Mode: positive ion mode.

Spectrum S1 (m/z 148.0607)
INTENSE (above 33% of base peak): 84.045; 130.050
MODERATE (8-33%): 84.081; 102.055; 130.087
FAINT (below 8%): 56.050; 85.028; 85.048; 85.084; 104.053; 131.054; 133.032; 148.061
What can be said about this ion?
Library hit: glutamic acid; C5H9NO4; [M+H]+; C(N)(CCC(=O)O)C(=O)O. tR 15 s.
Peak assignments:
- 148.061 precursor
- 130.050 C5H8NO3+ loss of H2O
- 102.055 C4H8NO2+ loss of CH2O2
- 85.028 C4H5O2+ loss of CH5NO2
- 84.045 C4H6NO+ loss of CH2O2 + H2O
- 56.050 C3H6N+ loss of C2H4O4

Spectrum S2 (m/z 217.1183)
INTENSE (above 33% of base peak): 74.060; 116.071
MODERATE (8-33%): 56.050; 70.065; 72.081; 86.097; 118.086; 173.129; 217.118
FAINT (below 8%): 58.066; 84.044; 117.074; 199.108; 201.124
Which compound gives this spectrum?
Formula C9H16N2O4, ion [M+H]+. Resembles H-thr-pro-oh (CC(O)C(N)C(=O)N1CCCC1C(=O)O) but not peak for peak; possibly an isomer. (Organic acids and derivatives > Carboxylic acids and derivatives). tR 20 s.
Peak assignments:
- 217.118 precursor
- 199.108 C9H15N2O3+ loss of H2O
- 116.071 C5H10NO2+
- 86.097 C5H12N+
- 84.044 C4H6NO+
- 74.060 C3H8NO+
- 72.081 C4H10N+
- 70.065 C4H8N+
- 58.066 C3H8N+
- 56.050 C3H6N+

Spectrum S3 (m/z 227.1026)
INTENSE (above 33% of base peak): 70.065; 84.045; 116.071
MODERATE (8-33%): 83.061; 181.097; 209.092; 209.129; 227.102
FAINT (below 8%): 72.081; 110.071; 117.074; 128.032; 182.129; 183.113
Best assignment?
Composition C10H15N2O4+; not identified further. Likely class: Carboxylic acids and derivatives. tR 20 s.
Peak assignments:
- 227.102 precursor
- 209.092 C10H13N2O3+ loss of H2O
- 183.113 C9H15N2O2+ loss of CO2
- 181.097 C9H13N2O2+ loss of CH2O2
- 116.071 C5H10NO2+
- 84.045 C4H6NO+
- 83.061 C4H7N2+
- 72.081 C4H10N+
- 70.065 C4H8N+

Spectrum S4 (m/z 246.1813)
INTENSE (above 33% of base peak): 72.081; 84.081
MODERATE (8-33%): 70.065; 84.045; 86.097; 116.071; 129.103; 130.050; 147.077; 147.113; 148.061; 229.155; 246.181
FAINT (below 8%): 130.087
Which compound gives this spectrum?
C11H24N3O3+; most likely C11H23N3O3 as [M+H]+. No structure assigned. Likely class: Carboxylic acids and derivatives. tR 15 s.
Peak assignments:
- 246.181 precursor
- 229.155 C11H21N2O3+ loss of NH3
- 147.113 C6H15N2O2+ loss of C5H9NO
- 147.077 C5H11N2O3+ loss of C6H13N
- 130.087 C6H12NO2+
- 130.050 C5H8NO3+
- 129.103 C6H13N2O+
- 116.071 C5H10NO2+
- 86.097 C5H12N+
- 84.081 C5H10N+
- 84.045 C4H6NO+
- 72.081 C4H10N+
- 70.065 C4H8N+
Structure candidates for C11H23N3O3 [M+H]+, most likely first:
- 0.45 N8-succinylspermidine, NCCCNCCCCNC(=O)CCC(=O)O
- 0.55 other

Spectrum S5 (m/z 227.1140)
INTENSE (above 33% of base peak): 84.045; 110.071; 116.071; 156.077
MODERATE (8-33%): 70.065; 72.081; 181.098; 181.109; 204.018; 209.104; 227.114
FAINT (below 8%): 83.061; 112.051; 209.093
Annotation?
C9H15N4O3+; most likely C9H14N4O3 as [M+H]+. No structure assigned. tR 19 s.
Peak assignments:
- 227.114 precursor
- 209.104 C9H13N4O2+ loss of H2O
- 181.109 C8H13N4O+ loss of CH2O2
- 156.077 C6H10N3O2+ loss of C3H5NO
- 116.071 C5H10NO2+
- 112.051 C4H6N3O+
- 110.071 C5H8N3+
- 84.045 C4H6NO+
- 83.061 C4H7N2+
- 72.081 C4H10N+
- 70.065 C4H8N+
Structure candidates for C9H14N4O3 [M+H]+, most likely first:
- 0.27 Alanylhistidine, CC(N)C(=O)NC(Cc1cnc[nH]1)C(=O)O
- 0.03 Carnosine, NCCC(=O)NC(Cc1cnc[nH]1)C(=O)O
- 0.70 other

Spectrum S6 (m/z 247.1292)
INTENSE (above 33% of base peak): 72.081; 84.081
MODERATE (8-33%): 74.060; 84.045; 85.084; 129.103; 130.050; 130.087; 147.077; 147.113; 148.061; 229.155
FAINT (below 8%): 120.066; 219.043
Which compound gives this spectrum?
C10H19N2O5+; most likely C10H18N2O5 as [M+H]+. No structure assigned. Likely class: Carboxylic acids and derivatives. tR 18 s.
Peak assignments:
- 148.061 C5H10NO4+ loss of C5H9NO
- 147.113 C6H15N2O2+
- 147.077 C5H11N2O3+
- 130.087 C6H12NO2+
- 130.050 C5H8NO3+
- 129.103 C6H13N2O+
- 120.066 C4H10NO3+
- 84.081 C5H10N+
- 84.045 C4H6NO+
- 74.060 C3H8NO+
- 72.081 C4H10N+
Structure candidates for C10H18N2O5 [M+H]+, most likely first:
- 0.06 H-glu-val-oh, CC(C)C(NC(=O)C(N)CCC(=O)O)C(=O)O
- 0.06 gamma-glutamylvaline, CC(C)C(NC(=O)CCC(N)C(=O)O)C(=O)O
- 0.88 other

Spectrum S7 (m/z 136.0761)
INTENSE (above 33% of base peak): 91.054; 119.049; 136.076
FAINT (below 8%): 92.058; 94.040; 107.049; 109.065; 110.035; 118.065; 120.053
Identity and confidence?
Composition C8H10NO+; not identified further. May be an in-source fragment. tR 16 s.
Peak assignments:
- 136.076 precursor
- 119.049 C8H7O+ loss of NH3
- 118.065 C8H8N+ loss of H2O
- 91.054 C7H7+ loss of CH3NO

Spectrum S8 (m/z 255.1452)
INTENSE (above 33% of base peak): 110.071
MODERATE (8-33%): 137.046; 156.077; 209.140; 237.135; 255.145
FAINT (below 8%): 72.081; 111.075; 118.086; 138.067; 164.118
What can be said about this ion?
Tentative: histidyl-dl-valine (C11H18N4O3, [M+H]+), CC(C)C(NC(=O)C(N)Cc1cnc[nH]1)C(=O)O, or a close isomer. Belongs to Organic acids and derivatives > Carboxylic acids and derivatives. tR 16 s.
Peak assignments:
- 255.145 precursor
- 237.135 C11H17N4O2+ loss of H2O
- 209.140 C10H17N4O+ loss of CH2O2
- 164.118 C9H14N3+ loss of C2H5NO3
- 156.077 C6H10N3O2+ loss of C5H9NO
- 138.067 C6H8N3O+
- 110.071 C5H8N3+
- 72.081 C4H10N+

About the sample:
Sample origin: Homo sapiens
Acquired on: Q Exactive
Study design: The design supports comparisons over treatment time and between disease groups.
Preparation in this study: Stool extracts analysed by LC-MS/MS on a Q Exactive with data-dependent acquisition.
Material: feces
Time: week 1
Clinical group: Crohn's disease
Data set: Untargeted Metabolomics Samples UCSD
